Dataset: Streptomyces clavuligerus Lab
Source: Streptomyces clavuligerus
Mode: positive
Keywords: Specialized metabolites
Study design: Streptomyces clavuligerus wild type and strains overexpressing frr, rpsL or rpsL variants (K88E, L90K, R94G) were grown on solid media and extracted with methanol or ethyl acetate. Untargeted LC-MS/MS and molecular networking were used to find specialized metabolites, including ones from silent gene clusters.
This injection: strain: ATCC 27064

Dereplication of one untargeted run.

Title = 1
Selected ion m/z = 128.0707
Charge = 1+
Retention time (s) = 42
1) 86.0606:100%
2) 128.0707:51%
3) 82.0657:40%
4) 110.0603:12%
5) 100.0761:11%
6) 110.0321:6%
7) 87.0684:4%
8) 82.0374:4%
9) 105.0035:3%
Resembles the [M+H-H2O]+ spectrum of 5-aminolevulinic acid (NCC(=O)CCC(=O)O, m/z 114.0550); the precursor differs by +CH2. Ion formula C6H10NO2+. The formula is firmer than the structure.
Assigned peaks: 82.0657 = C5H8N+; 86.0606 = C4H8NO+; 100.0761 = C5H10NO+; 110.0603 = C6H8NO+; 128.0707 = C6H10NO2+ (precursor)

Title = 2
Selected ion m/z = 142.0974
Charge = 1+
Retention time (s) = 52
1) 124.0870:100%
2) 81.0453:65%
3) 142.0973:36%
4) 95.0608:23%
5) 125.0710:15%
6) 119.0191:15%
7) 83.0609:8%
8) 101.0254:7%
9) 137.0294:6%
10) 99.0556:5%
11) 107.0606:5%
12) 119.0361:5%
Putatively Histidinol (C6H11N3O, [M+H]+): NC(CO)Cc1cnc[nH]1.
Assigned peaks: 81.0453 = C4H5N2+ (piece *Cc1cnc[nH]1); 83.0609 = C4H7N2+ (piece *Cc1cnc[nH]1); 95.0608 = C5H7N2+; 99.0556 = C4H7N2O+; 107.0606 = C6H7N2+; 124.0870 = C6H10N3+; 125.0710 = C6H9N2O+; 142.0973 = C6H12N3O+ (precursor)

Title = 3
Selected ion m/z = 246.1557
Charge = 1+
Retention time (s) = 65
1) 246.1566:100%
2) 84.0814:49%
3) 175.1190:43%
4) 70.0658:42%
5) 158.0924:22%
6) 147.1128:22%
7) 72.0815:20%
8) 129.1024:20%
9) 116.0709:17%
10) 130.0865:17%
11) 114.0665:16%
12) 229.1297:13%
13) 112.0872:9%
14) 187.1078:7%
C9H20N5O3+; most likely C9H19N5O3 as [M+H]+. No structure assigned.
Candidates for C9H19N5O3 [M+H]+, with the chance of each: alanylarginine, CC(N)C(=O)NC(CCCN=C(N)N)C(=O)O 0.22; Arginylalanine, CC(NC(=O)C(N)CCCNC(=N)N)C(=O)O 0.13; none of these 0.65
Assigned peaks: 70.0658 = C4H8N+; 72.0815 = C4H10N+; 84.0814 = C5H10N+; 112.0872 = C5H10N3+; 114.0665 = C4H8N3O+; 116.0709 = C5H10NO2+; 129.1024 = C6H13N2O+; 130.0865 = C6H12NO2+; 147.1128 = C6H15N2O2+; 158.0924 = C6H12N3O2+; 175.1190 = C6H15N4O2+; 187.1078 = C8H15N2O3+; 229.1297 = C9H17N4O3+; 246.1566 = C9H20N5O3+ (precursor)

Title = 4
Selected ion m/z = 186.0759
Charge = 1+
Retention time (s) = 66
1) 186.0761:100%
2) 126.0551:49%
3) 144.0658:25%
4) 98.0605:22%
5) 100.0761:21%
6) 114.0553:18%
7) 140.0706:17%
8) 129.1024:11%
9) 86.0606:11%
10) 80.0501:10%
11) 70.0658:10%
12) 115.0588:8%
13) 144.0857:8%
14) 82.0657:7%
Composition C8H12NO4+; not identified further.
Assigned peaks: 70.0658 = C4H8N+; 80.0501 = C5H6N+; 82.0657 = C5H8N+; 86.0606 = C4H8NO+; 98.0605 = C5H8NO+; 100.0761 = C5H10NO+; 114.0553 = C5H8NO2+; 126.0551 = C6H8NO2+; 140.0706 = C7H10NO2+; 144.0658 = C6H10NO3+; 186.0761 = C8H12NO4+ (precursor)

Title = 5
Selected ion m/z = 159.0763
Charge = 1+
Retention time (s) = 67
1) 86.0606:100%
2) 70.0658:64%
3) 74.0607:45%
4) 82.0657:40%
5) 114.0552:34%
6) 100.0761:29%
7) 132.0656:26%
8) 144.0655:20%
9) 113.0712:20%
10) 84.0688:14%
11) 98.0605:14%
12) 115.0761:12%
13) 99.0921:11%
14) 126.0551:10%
Composition C6H11N2O3+; not identified further.
Assigned peaks: 70.0658 = C4H8N+; 74.0607 = C3H8NO+; 82.0657 = C5H8N+; 86.0606 = C4H8NO+; 98.0605 = C5H8NO+; 100.0761 = C5H10NO+; 113.0712 = C5H9N2O+; 114.0552 = C5H8NO2+; 132.0656 = C5H10NO3+

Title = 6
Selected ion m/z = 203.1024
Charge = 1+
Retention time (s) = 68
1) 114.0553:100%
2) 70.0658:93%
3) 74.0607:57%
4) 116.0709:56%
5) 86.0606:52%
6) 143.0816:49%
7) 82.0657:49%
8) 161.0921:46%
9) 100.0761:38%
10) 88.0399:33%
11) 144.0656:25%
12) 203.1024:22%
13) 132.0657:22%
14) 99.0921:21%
Composition C8H15N2O4+; not identified further.
Assigned peaks: 70.0658 = C4H8N+; 74.0607 = C3H8NO+; 82.0657 = C5H8N+; 86.0606 = C4H8NO+; 88.0399 = C3H6NO2+; 99.0921 = C5H11N2+; 100.0761 = C5H10NO+; 114.0553 = C5H8NO2+; 116.0709 = C5H10NO2+; 132.0657 = C5H10NO3+; 143.0816 = C6H11N2O2+; 144.0656 = C6H10NO3+; 161.0921 = C6H13N2O3+; 203.1024 = C8H15N2O4+ (precursor)

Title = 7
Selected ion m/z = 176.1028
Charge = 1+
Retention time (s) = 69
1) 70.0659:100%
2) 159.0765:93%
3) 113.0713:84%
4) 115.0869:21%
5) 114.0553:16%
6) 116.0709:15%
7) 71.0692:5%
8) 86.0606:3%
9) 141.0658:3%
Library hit: Citrulline; C6H13N3O3; [M+H]+; N(CCCC(N)C(=O)O)C(N)=O. Isomers are not excluded.
Assigned peaks: 70.0659 = C4H8N+; 86.0606 = C4H8NO+; 113.0713 = C5H9N2O+; 114.0553 = C5H8NO2+; 115.0869 = C5H11N2O+; 116.0709 = C5H10NO2+ (piece *CCCC(N)C(=O)O); 141.0658 = C6H9N2O2+; 159.0765 = C6H11N2O3+

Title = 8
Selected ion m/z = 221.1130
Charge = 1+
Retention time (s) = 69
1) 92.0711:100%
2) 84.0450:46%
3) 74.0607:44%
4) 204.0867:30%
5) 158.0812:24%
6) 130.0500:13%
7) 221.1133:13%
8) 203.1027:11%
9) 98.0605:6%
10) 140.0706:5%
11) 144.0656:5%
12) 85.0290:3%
C8H17N2O5+; most likely C8H16N2O5 as [M+H]+. No structure assigned. Class: Carboxylic acids and derivatives.
Candidates for C8H16N2O5 [M+H]+, with the chance of each: CC(NC(=O)CCC(N)C(=O)O)C(O)O (in silico) 0.14; NC(CCC(=O)NC(CO)CO)C(=O)O (in silico) 0.07; none of these 0.79
Assigned peaks: 74.0607 = C3H8NO+; 84.0450 = C4H6NO+; 92.0711 = C3H10NO2+; 98.0605 = C5H8NO+; 130.0500 = C5H8NO3+; 140.0706 = C7H10NO2+; 144.0656 = C6H10NO3+; 158.0812 = C7H12NO3+; 203.1027 = C8H15N2O4+; 204.0867 = C8H14NO5+; 221.1133 = C8H17N2O5+ (precursor)

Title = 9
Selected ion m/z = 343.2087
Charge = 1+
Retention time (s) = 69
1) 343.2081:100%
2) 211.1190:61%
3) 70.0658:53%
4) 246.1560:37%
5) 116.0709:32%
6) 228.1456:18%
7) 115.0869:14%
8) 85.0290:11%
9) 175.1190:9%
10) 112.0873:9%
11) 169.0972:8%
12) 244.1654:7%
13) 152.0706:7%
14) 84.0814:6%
C14H27N6O4+; most likely C14H26N6O4 as [M+H]+. No structure assigned. Class: Polypeptides.
Candidates for C14H26N6O4 [M+H]+, with the chance of each: Ala-Arg-Pro, CC(N)C(=O)NC(CCCN=C(N)N)C(=O)N1CCCC1C(=O)O 0.44; none of these 0.56
Assigned peaks: 70.0658 = C4H8N+; 84.0814 = C5H10N+; 85.0290 = C4H5O2+; 112.0873 = C5H10N3+; 115.0869 = C5H11N2O+; 116.0709 = C5H10NO2+; 152.0706 = C8H10NO2+; 169.0972 = C8H13N2O2+; 175.1190 = C6H15N4O2+; 211.1190 = C9H15N4O2+; 228.1456 = C9H18N5O2+; 244.1654 = C11H22N3O3+; 246.1560 = C9H20N5O3+; 343.2081 = C14H27N6O4+ (precursor)

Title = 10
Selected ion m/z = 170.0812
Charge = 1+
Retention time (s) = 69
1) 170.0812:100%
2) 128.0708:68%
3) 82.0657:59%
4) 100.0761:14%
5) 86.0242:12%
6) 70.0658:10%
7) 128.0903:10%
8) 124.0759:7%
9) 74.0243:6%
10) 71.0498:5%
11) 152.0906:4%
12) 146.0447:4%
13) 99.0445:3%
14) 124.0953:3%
Composition C8H12NO3+; not identified further.
Assigned peaks: 70.0658 = C4H8N+; 71.0498 = C4H7O+; 74.0243 = C2H4NO2+; 82.0657 = C5H8N+; 86.0242 = C3H4NO2+; 99.0445 = C5H7O2+; 100.0761 = C5H10NO+; 124.0759 = C7H10NO+; 128.0708 = C6H10NO2+; 170.0812 = C8H12NO3+ (precursor)

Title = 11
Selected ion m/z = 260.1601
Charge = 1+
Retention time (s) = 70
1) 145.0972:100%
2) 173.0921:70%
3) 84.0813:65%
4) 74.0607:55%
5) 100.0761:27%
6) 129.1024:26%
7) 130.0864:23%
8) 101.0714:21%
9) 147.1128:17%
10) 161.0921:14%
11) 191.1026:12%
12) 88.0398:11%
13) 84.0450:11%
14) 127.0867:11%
C11H22N3O4+; most likely C11H21N3O4 as [M+H]+. No structure assigned.
Assigned peaks: 74.0607 = C3H8NO+; 84.0450 = C4H6NO+; 84.0813 = C5H10N+; 88.0398 = C3H6NO2+; 100.0761 = C5H10NO+; 101.0714 = C4H9N2O+; 127.0867 = C6H11N2O+; 129.1024 = C6H13N2O+; 130.0864 = C6H12NO2+; 145.0972 = C6H13N2O2+; 147.1128 = C6H15N2O2+; 161.0921 = C6H13N2O3+; 173.0921 = C7H13N2O3+; 191.1026 = C7H15N2O4+

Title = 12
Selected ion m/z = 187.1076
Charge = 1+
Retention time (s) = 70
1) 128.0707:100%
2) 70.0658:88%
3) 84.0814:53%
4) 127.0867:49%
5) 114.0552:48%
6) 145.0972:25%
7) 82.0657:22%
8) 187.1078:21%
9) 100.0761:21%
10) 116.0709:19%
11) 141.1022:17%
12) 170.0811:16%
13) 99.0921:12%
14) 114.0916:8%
Composition C8H15N2O3+; not identified further. Possibly formed in the source.
Assigned peaks: 70.0658 = C4H8N+; 82.0657 = C5H8N+; 84.0814 = C5H10N+; 99.0921 = C5H11N2+; 100.0761 = C5H10NO+; 114.0552 = C5H8NO2+; 114.0916 = C6H12NO+; 116.0709 = C5H10NO2+; 127.0867 = C6H11N2O+; 128.0707 = C6H10NO2+; 141.1022 = C7H13N2O+; 145.0972 = C6H13N2O2+; 170.0811 = C8H12NO3+; 187.1078 = C8H15N2O3+ (precursor)

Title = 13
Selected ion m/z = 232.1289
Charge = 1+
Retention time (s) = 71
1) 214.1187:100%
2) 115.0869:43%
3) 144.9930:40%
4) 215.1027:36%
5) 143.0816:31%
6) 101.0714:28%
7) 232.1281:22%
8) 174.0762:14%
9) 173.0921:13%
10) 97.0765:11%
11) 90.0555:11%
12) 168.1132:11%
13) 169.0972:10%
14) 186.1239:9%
C9H18N3O4+; most likely C9H17N3O4 as [M+H]+. No structure assigned. Class: Carboxylic acids and derivatives.
Assigned peaks: 90.0555 = C3H8NO2+; 97.0765 = C5H9N2+; 101.0714 = C4H9N2O+; 115.0869 = C5H11N2O+; 143.0816 = C6H11N2O2+; 168.1132 = C8H14N3O+; 169.0972 = C8H13N2O2+; 173.0921 = C7H13N2O3+; 174.0762 = C7H12NO4+; 186.1239 = C8H16N3O2+; 214.1187 = C9H16N3O3+; 215.1027 = C9H15N2O4+; 232.1281 = C9H18N3O4+ (precursor)

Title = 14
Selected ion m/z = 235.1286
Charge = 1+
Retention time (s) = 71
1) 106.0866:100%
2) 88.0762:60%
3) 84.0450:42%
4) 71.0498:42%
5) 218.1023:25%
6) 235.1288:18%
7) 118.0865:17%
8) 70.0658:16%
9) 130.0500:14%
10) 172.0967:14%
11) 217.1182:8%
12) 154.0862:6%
C9H19N2O5+; most likely C9H18N2O5 as [M+H]+. No structure assigned. Class: Carboxylic acids and derivatives.
Assigned peaks: 70.0658 = C4H8N+; 71.0498 = C4H7O+; 84.0450 = C4H6NO+; 88.0762 = C4H10NO+; 106.0866 = C4H12NO2+; 118.0865 = C5H12NO2+; 130.0500 = C5H8NO3+; 154.0862 = C8H12NO2+; 172.0967 = C8H14NO3+; 217.1182 = C9H17N2O4+; 218.1023 = C9H16NO5+; 235.1288 = C9H19N2O5+ (precursor)

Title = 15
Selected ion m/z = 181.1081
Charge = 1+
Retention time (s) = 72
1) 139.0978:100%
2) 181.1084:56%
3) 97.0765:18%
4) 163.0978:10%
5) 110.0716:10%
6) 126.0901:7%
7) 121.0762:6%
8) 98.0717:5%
Composition C8H13N4O+; not identified further.
Assigned peaks: 97.0765 = C5H9N2+; 98.0717 = C4H8N3+; 110.0716 = C5H8N3+; 121.0762 = C7H9N2+; 139.0978 = C6H11N4+; 163.0978 = C8H11N4+; 181.1084 = C8H13N4O+ (precursor)

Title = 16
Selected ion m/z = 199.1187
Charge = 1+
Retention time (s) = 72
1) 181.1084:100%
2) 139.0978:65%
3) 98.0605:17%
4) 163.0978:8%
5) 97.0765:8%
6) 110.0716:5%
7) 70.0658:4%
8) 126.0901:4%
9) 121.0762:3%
C8H15N4O2+; most likely C8H14N4O2 as [M+H]+. No structure assigned.
Assigned peaks: 70.0658 = C4H8N+; 97.0765 = C5H9N2+; 98.0605 = C5H8NO+; 110.0716 = C5H8N3+; 139.0978 = C6H11N4+; 163.0978 = C8H11N4+; 181.1084 = C8H13N4O+

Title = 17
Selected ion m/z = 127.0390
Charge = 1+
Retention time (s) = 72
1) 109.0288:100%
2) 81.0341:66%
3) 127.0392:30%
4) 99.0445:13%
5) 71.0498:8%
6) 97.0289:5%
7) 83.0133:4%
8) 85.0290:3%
Composition C6H7O3+; not identified further.
Assigned peaks: 71.0498 = C4H7O+; 81.0341 = C5H5O+; 97.0289 = C5H5O2+; 99.0445 = C5H7O2+; 109.0288 = C6H5O2+; 127.0392 = C6H7O3+ (precursor)

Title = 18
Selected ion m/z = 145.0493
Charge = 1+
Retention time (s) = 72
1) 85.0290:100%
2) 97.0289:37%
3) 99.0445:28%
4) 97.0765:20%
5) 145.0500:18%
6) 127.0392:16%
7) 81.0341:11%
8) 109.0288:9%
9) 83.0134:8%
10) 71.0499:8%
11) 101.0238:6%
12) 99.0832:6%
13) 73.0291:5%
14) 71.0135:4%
Composition C6H9O4+; not identified further.
Assigned peaks: 71.0135 = C3H3O2+; 71.0499 = C4H7O+; 73.0291 = C3H5O2+; 81.0341 = C5H5O+; 83.0134 = C4H3O2+; 85.0290 = C4H5O2+; 97.0289 = C5H5O2+; 99.0445 = C5H7O2+; 101.0238 = C4H5O3+; 109.0288 = C6H5O2+; 127.0392 = C6H7O3+; 145.0500 = C6H9O4+ (precursor)

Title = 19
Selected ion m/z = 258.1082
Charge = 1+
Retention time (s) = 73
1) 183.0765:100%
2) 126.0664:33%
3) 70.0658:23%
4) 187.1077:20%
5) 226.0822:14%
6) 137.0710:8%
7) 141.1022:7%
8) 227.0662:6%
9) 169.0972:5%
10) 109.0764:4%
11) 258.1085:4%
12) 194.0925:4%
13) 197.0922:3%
Ion C10H16N3O5+; neutral C10H15N3O5, RDBE 5; structure open.
Assigned peaks: 70.0658 = C4H8N+; 109.0764 = C6H9N2+; 126.0664 = C5H8N3O+; 137.0710 = C7H9N2O+; 141.1022 = C7H13N2O+; 169.0972 = C8H13N2O2+; 183.0765 = C8H11N2O3+; 187.1077 = C8H15N2O3+; 226.0822 = C9H12N3O4+; 227.0662 = C9H11N2O5+; 258.1085 = C10H16N3O5+ (precursor)

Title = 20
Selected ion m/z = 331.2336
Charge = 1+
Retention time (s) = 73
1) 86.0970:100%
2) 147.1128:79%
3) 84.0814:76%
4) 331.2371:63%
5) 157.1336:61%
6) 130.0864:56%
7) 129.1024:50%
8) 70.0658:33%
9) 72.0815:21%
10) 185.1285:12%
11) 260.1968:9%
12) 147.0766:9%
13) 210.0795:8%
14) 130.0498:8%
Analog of isoleucylisoleucyllysine (CCC(C)C(N)C(=O)NC(C(=O)NC(CCCCN)C(=O)O)C(C)CC); mass difference -42.0470, -C3H6. So [M+H]+ of C15H30N4O4. The link is tentative.
Assigned peaks: 70.0658 = C4H8N+; 72.0815 = C4H10N+; 84.0814 = C5H10N+; 86.0970 = C5H12N+; 129.1024 = C6H13N2O+; 130.0498 = C5H8NO3+; 130.0864 = C6H12NO2+; 147.1128 = C6H15N2O2+; 157.1336 = C8H17N2O+; 185.1285 = C9H17N2O2+; 260.1968 = C12H26N3O3+; 331.2371 = C15H31N4O4+ (precursor)
